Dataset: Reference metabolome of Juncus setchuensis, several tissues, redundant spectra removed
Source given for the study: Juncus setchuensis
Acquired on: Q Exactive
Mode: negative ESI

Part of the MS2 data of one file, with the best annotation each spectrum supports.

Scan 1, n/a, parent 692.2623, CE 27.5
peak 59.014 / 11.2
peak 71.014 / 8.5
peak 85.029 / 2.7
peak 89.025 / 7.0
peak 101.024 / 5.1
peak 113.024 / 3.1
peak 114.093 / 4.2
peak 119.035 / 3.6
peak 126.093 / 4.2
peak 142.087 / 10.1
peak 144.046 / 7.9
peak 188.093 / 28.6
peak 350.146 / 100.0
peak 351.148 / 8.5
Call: Tentative composition C26H46NO20-.

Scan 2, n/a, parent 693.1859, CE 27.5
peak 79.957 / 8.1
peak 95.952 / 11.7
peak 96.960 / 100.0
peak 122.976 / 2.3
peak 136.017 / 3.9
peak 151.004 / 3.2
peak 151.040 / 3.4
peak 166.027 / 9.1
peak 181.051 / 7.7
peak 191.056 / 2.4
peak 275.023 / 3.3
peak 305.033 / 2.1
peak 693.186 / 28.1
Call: Unassigned.

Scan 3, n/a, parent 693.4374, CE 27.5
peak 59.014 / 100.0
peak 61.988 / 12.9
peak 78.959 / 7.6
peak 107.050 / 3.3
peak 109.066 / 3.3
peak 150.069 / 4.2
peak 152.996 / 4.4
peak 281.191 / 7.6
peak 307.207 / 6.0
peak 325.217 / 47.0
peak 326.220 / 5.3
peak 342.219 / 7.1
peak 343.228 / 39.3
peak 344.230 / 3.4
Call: Unknown.

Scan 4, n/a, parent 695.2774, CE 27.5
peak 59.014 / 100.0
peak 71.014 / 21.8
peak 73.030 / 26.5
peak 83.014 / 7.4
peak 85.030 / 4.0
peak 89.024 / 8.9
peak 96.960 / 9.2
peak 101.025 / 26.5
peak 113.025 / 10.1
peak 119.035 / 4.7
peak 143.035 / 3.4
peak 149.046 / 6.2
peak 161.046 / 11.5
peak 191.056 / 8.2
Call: Composition C30H47O18-; not identified further.

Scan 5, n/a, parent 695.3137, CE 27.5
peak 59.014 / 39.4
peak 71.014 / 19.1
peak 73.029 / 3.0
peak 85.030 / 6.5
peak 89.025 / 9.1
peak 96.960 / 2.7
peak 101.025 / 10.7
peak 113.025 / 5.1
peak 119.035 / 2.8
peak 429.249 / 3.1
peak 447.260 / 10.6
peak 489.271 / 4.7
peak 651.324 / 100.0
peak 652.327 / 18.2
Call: C31H51O17-; most likely C31H52O17 as [M-H]-. No structure assigned.

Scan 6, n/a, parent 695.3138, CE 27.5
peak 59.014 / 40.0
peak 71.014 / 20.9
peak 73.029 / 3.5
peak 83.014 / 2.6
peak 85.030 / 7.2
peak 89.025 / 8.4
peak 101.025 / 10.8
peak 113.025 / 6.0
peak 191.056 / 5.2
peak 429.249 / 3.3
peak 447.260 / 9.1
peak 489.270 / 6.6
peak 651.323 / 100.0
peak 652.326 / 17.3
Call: C31H51O17-; most likely C31H52O17 as [M-H]-. No structure assigned.

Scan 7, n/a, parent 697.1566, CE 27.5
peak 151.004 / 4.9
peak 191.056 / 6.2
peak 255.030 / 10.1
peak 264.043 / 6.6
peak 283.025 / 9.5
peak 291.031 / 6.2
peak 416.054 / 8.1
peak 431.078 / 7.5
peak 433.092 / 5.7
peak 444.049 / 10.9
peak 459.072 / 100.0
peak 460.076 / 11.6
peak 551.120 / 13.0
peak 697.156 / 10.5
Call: C37H29O14-; most likely C37H30O14 as [M-H]-. No structure assigned.

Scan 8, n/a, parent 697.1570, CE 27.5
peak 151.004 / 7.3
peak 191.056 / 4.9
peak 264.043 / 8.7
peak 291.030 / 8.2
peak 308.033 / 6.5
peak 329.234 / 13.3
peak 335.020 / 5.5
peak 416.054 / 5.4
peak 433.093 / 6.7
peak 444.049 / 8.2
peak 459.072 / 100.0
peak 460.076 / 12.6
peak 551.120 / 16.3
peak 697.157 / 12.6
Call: C37H29O14-; most likely C37H30O14 as [M-H]-. No structure assigned.

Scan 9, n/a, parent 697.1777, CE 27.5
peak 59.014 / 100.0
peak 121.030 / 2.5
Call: Unassigned.

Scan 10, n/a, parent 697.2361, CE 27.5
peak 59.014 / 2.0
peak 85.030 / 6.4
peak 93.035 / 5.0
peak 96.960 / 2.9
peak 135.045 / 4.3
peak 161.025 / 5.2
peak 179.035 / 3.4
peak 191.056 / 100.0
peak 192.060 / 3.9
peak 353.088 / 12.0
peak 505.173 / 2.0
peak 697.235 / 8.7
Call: C32H41O17-; most likely C32H42O17 as [M-H]-. No structure assigned.

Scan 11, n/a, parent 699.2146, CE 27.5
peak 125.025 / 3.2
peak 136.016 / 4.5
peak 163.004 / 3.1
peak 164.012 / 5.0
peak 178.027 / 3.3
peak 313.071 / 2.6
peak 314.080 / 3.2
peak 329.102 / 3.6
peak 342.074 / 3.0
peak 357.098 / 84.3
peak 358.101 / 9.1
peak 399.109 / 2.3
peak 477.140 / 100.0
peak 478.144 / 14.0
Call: C31H39O18-; most likely C29H36O16 as [M+CH3COO]-. No structure assigned.

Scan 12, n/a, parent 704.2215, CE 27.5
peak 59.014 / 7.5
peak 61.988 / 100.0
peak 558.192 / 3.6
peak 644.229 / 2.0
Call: No annotation.
